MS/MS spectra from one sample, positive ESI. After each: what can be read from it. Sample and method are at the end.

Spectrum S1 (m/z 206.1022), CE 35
over 70% at m/z 206.1024 [precursor].
10 to 30% at m/z 60.0816 [C3H10N+].
up to 10% at m/z 119.0343 [C4H7O4+] 73.0291 [C3H5O2+] 132.1021 [C6H14NO2+] 57.0343 [C3H5O+] 160.0968 [C7H14NO3+] 188.0921 [C8H14NO4+] 89.0238 [C3H5O3+] 101.0237 [C4H5O3+] 116.0531 58.0659 [C3H8N+] 71.0135 83.0133.
Identity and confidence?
Composition C8H16NO5+; not identified further. Elutes at 11.4 min.

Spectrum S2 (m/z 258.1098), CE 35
over 70% at m/z 104.1073 [C5H14NO+].
30 to 70% at m/z 258.1099 [precursor].
10 to 30% at m/z 125.0000 [C2H6O4P+] 86.0970 [C5H12N+] 184.0733 [C5H15NO4P+].
up to 10% at m/z 60.0815 [C3H10N+].
Which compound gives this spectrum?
Glycero-3-phosphocholine, C8H21NO6P, [M]+, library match (level 2). SMILES C[N+](C)(C)CCOP(=O)(O)OCC(O)CO. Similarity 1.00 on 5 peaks. Elutes at 11.3 min.

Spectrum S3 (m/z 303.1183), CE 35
over 70% at m/z 303.1182 [precursor].
10 to 30% at m/z 200.1156.
up to 10% at m/z 288.0949 244.1059 [C10H16N2O5+•] 276.9456 218.0818 151.0865 [C8H11N2O+] 236.9539 218.0688 207.0757 185.0921 [C8H13N2O3+] 242.0900 261.9527 250.9355 160.8977 83.0869 59.0244 160.8901.
Identity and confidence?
C12H19N2O7+; most likely C12H18N2O7 as [M+H]+. No structure assigned. Elutes at 11.3 min.
Candidates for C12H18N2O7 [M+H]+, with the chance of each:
Mycosporine-2-glycine, COC1=C(NCC(=O)O)CC(O)(CO)CC1=NCC(=O)O: 35%
CNC1=C(OC)C(=NC(C(=O)O)C(=O)O)CC(O)(CO)C1 (in silico): 5%
CCN=C1CC(O)(C(=O)O)C(O)C(NCC(=O)O)=C1OC (in silico): 3%
none of these: 57%

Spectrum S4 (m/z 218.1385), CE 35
over 70% at m/z 218.1386 [precursor].
30 to 70% at m/z 87.0446 [C4H7O2+].
10 to 30% at m/z 132.1019 [C6H14NO2+].
up to 10% at m/z 114.0916 [C6H12NO+] 194.9872 60.0814 [C3H10N+] 212.9971 212.9757 95.0496 [C6H7O+] 143.9993 204.2503 161.1756 162.1105.
Which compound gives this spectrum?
Composition C10H20NO4+; not identified further. Elutes at 11.3 min.

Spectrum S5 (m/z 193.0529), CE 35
over 70% at m/z 193.0529 [precursor].
30 to 70% at m/z 75.0270 [C3H7S+] 131.0340 [C5H7O4+] 73.0291 [C3H5O2+].
10 to 30% at m/z 103.0216 [C4H7OS+] 63.0270 [C2H7S+] 113.0236 [C5H5O3+] 85.0290 [C4H5O2+] 121.0320 [C4H9O2S+].
up to 10% at m/z 188.0376 91.0394 [C3H7O3+] 56.0502 165.1386 149.0443 55.0186.
Which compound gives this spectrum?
Composition C7H13O4S+; not identified further. Elutes at 11.2 min.

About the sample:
MS platform: Q Exactive
Study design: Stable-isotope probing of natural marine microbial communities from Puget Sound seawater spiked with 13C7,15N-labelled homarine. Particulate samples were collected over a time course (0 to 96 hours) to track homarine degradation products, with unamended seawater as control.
Sample metadata: time: 0 hours; method: HILIC positive mode DDA; dose: 90 nM; treatment: 13C7,15N-labelled homarine; latitude and longitude as deposited: 48.15 N, 123.01 W; material: marine particulate matter on filter; setting: Puget Sound seawater, 8 m depth, summer
Project: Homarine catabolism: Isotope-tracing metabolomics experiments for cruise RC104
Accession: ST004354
